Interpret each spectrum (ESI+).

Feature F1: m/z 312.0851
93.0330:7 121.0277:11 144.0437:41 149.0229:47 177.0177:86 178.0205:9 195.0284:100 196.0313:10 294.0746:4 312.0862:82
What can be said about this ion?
C17H14NO5+; most likely C17H13NO5 as [M+H]+. No structure assigned. RT = 7.3 min.
Peaks:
- 312.0862 C17H14NO5+ precursor
- 294.0746 C17H12NO4+
- 195.0284 C9H7O5+
- 177.0177 C9H5O4+
- 149.0229 C8H5O3+
- 144.0437 C9H6NO+
- 121.0277 C7H5O2+
- 93.0330 C6H5O+

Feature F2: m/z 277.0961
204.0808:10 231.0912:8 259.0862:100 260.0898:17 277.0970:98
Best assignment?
C17H13N2O2+; most likely C17H12N2O2 as [M+H]+. No structure assigned. RT = 8.6 min.
Peaks:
- 277.0970 C17H13N2O2+ precursor
- 259.0862 C17H11N2O+
- 231.0912 C16H11N2+
- 204.0808 C15H10N+

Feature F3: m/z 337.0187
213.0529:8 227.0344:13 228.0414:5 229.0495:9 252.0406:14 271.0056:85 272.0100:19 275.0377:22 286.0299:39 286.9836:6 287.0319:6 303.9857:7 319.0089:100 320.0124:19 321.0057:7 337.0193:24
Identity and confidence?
C15H13O5S2+; most likely C15H12O5S2 as [M+H]+. No structure assigned. RT = 8.5 min.
Peaks:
- 337.0193 C15H13O5S2+ precursor
- 319.0089 C15H11O4S2+
- 275.0377 C14H11O4S+
- 229.0495 C13H9O4+
- 213.0529 C13H9O3+

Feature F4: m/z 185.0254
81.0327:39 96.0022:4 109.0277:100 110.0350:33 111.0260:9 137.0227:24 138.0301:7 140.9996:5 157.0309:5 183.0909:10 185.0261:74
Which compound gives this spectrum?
The ion is C8H9O3S+. RT = 5.5 min.
Peaks:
- 185.0261 C8H9O3S+ precursor
- 157.0309 C7H9O2S+
- 140.9996 C6H5O2S+
- 137.0227 C7H5O3+
- 111.0260 C6H7S+
- 109.0277 C6H5O2+
- 81.0327 C5H5O+
Possible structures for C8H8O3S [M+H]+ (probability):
- CSc1cc(C=O)cc(O)c1O (in silico) (7%)
- S-methyl 2,3-dihydroxybenzenecarbothioate, CSC(=O)c1cccc(O)c1O (6%)
- something else (87%)

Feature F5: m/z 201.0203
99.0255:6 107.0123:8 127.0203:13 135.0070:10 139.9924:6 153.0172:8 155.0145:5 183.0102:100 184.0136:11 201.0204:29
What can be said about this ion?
C8H9O4S+; most likely C8H8O4S as [M+H]+. No structure assigned. Class: Benzene and substituted derivatives. RT = 4.9 min.
Peaks:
- 201.0204 C8H9O4S+ precursor
- 183.0102 C8H7O3S+
- 155.0145 C7H7O2S+
- 153.0172 C7H5O4+
- 127.0203 C6H7OS+
- 99.0255 C5H7S+
Possible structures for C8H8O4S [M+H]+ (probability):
- CSc1cc(O)c(C(=O)O)cc1O (in silico) (7%)
- CSc1ccc(C(=O)O)c(O)c1O (in silico) (3%)
- CSc1cc(O)c(O)c(C(=O)O)c1 (in silico) (3%)
- something else (87%)

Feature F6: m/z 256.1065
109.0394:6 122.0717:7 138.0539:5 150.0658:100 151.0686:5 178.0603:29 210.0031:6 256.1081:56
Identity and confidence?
Ion formula probably C14H14N3O2+. RT = 4.8 min.
Peaks:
- 256.1081 C14H14N3O2+ precursor
- 178.0603 C8H8N3O2+
- 150.0658 C7H8N3O+
- 138.0539 C7H8NO2+
- 122.0717 C6H8N3+
- 109.0394 C5H5N2O+

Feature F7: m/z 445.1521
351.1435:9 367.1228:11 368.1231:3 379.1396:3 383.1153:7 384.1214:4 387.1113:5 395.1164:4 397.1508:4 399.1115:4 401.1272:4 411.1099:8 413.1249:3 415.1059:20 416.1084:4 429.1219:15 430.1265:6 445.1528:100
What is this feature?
C21H25N4O5S+; most likely C21H24N4O5S as [M+H]+. No structure assigned. RT = 6.0 min.
Peaks:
- 445.1528 C21H25N4O5S+ precursor
- 429.1219 C20H21N4O5S+
- 415.1059 C19H19N4O5S+
- 413.1249 C20H21N4O4S+
- 411.1099 C20H19N4O4S+
- 401.1272 C19H21N4O4S+
- 399.1115 C19H19N4O4S+
- 395.1164 C20H19N4O3S+
- 387.1113 C18H19N4O4S+
- 383.1153 C19H19N4O3S+
- 367.1228 C19H19N4O2S+
- 351.1435 C19H19N4O3+

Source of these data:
Organism: Burkholderia
Acquired on: impact
Medium: LB
Time: 24 h
Extract: ethyl acetate
Strain: Burkholderia cenocepacia C5424
Project: Burkholderia trimethoprim LB
